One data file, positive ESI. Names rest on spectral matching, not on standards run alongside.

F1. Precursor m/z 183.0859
61.0294:6
69.0346:100
70.0393:8
71.0137:6
71.0508:6
73.0278:11 [C3H5O2+]
81.0341:32 [C5H5O+]
83.0495:46 [C5H7O+]
85.0287:57 [C4H5O2+]
86.0309:5
87.0442:19 [C4H7O2+]
99.0442:46 [C5H7O2+]
103.0391:17 [C4H7O3+]
111.0436:34 [C6H7O2+]
117.0542:6 [C5H9O3+]
129.0523:6
131.0170:5
Level 3: C6H14O6 | [M+H]+ | Mannitol or isomer | OC(C(O)CO)C(O)C(O)CO. Class: Organic oxygen compounds / Organooxygen compounds. Eluted at 19 s.

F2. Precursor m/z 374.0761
117.0310:3
135.0433:17 [C8H7O2+]
136.0490:3
142.9988:3
145.0289:12
161.0154:2
163.0389:100
164.0407:14
177.0534:3
185.0208:2
189.0088:2
207.0153:3
215.0547:4
231.0160:3
237.0244:2
249.0291:4
255.0159:5
267.0438:2
273.0286:8
333.0256:2
359.0721:3
Ion C15H15F3N3O3S+; neutral C15H14F3N3O3S, RDBE 9; structure open. Eluted at 120 s.

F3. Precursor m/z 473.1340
92.0494:8 [C6H6N+]
108.0441:29 [C6H6NO+]
121.0530:5
122.0607:6 [C7H8NO+]
134.0589:13 [C8H8NO+]
135.0686:7
145.0489:13 [C6H9O4+]
156.0100:29 [C4H4N4OS+•]
156.0763:100 [C6H10N3O2+]
157.0760:6 [C10H9N2+]
163.0621:5
218.0225:17
236.0325:6
243.0883:5
245.1053:6 [C9H17N4O2S+]
252.0870:7 [C12H14NO5+]
254.1015:45 [C12H16NO5+]
255.1079:9
270.0987:8
309.1688:15
311.0807:30 [C12H15N4O4S+]
318.0639:29 [C12H16NO7S+]
336.0737:5 [C12H18NO8S+]
353.0898:43
354.0952:12
355.0922:5
471.2161:6
473.1338:82 [C18H25N4O9S+ precursor]
C18H25N4O9S+; most likely C18H24N4O9S as [M+H]+. No structure assigned. Likely class: Benzene and substituted derivatives. (p = 0.99). Eluted at 192 s.
Structure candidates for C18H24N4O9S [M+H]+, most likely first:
COc1cc(NS(=O)(=O)c2ccc(NC3OC(CO)C(O)C(O)C3O)cc2)nc(OC)n1 (in silico), p=18%
something else, p=82%

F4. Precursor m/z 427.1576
85.0281:5 [C4H5O2+]
123.0228:5
145.0496:6 [C6H9O4+]
203.0524:26 [C6H12NaO6+]
265.1041:18 [C12H18NaO5+]
267.1200:21 [C12H20NaO5+]
425.2544:5
427.1565:100 [C18H28NaO10+ precursor]
C18H28NaO10+; most likely C18H28O10 as [M+Na]+. No structure assigned. (p = 0.94). Eluted at 194 s.
Structure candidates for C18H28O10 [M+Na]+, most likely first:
CC(=CC=CCC(C)C(CC(=O)O)OC1OC(CO)C(O)C(O)C1O)C(=O)O, p=6%
COc1cc(C(O)C(C)OC2OC(CO)C(O)C(O)C2O)cc(OC)c1OC, p=4%
something else, p=90%

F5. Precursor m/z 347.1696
83.0480:6 [C5H7O+]
99.0436:7 [C5H7O2+]
109.1017:29 [C8H13+]
129.0541:5 [C6H9O3+]
137.0604:6 [C8H9O2+]
137.0963:100 [C9H13O+]
138.0983:7
145.0504:9
165.0899:25 [C10H13O2+]
177.0073:6
202.1058:18
219.0183:5
Ion formula C16H27O8+; adduct and structure open. (p = 0.99). Eluted at 196 s.

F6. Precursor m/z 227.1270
67.0545:8 [C5H7+]
79.0549:40 [C6H7+]
81.0706:27 [C6H9+]
85.0656:22
91.0540:29 [C7H7+]
93.0699:56 [C7H9+]
95.0505:20
95.0861:75 [C7H11+]
97.0660:28
105.0694:49 [C8H9+]
107.0857:82 [C8H11+]
109.0643:53 [C7H9O+]
113.0612:10
119.0605:9
119.0849:13 [C9H11+]
121.0640:25 [C8H9O+]
121.1012:58 [C9H13+]
123.0808:43 [C8H11O+]
125.0178:9
130.0778:11 [C10H10+•]
131.0842:8
135.1162:35 [C10H15+]
145.1008:48 [C11H13+]
149.0959:23 [C10H13O+]
151.0747:35 [C9H11O2+]
163.1095:50
169.0859:100 [C9H13O3+]
191.1071:8 [C12H15O2+]
C12H19O4+; most likely C12H18O4 as [M+H]+. No structure assigned. (p = 0.88). Eluted at 201 s.

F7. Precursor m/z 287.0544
123.1181:9
130.9990:7
145.0535:7
169.0662:8
176.0457:5 [C10H8O3+•]
177.0562:6
188.0533:6
197.0572:8
202.1044:8
203.0332:13 [C11H7O4+]
203.1112:5
213.0534:14 [C13H9O3+]
215.0710:7 [C13H11O3+]
242.0576:18 [C14H10O4+•]
243.0641:16 [C14H11O4+]
245.0443:19 [C13H9O5+]
269.0443:25 [C15H9O5+]
287.0549:100 [C15H11O6+ precursor]
Ion formula C15H11O6+; adduct and structure open. (p = 1.00). Eluted at 207 s.

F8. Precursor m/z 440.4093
85.0642:9 [C5H9O+]
95.0862:5 [C7H11+]
102.0907:17 [C5H12NO+]
123.1175:9 [C9H15+]
189.0063:6
200.0460:3
209.0452:4
239.0447:8
257.0467:5
258.0614:4
283.2153:3
283.2627:69 [C18H35O2+]
284.2653:14
300.2861:20
340.3221:100 [C21H42NO2+]
341.3226:21
342.3254:6
440.4083:60 [C27H54NO3+ precursor]
C27H54NO3+; most likely C27H53NO3 as [M+H]+. No structure assigned. (p = 0.93). Eluted at 436 s.
Structure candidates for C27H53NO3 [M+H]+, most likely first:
CCCCCCCCCCCCCCCC(=O)OCCN1C(C)(C)CC(O)CC1(C)C (in silico), p=20%
something else, p=80%

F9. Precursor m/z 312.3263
88.0626:3
88.0763:15 [C4H10NO+]
310.3112:6
312.3253:100 [C20H42NO+ precursor]
Ion formula C20H42NO+; adduct and structure open. (p = 0.97). Eluted at 536 s.
Structure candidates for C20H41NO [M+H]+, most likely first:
4-hexadecylmorpholine, CCCCCCCCCCCCCCCCN1CCOCC1, p=11%
something else, p=89%

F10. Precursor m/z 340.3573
88.0762:15 [C4H10NO+]
95.0849:2 [C7H11+]
100.0746:2 [C5H10NO+]
162.9024:2
203.0526:3
338.3411:3
340.3566:100 [C22H46NO+ precursor]
C22H46NO+; most likely C22H45NO as [M+H]+. No structure assigned. (p = 0.95). Eluted at 572 s.
Structure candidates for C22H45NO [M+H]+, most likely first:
4-octadecylmorpholine, CCCCCCCCCCCCCCCCCCN1CCOCC1, p=9%
Docosanamide, CCCCCCCCCCCCCCCCCCCCCC(N)=O, p=5%
something else, p=86%

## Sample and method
Source: Malus domestica
Instrument: maXis
Material: apple cider
Extract: ethanol-water (9:1)
Strain: Fuji
Method: maXis Impact HD, C18, positive
Keywords: apple cider
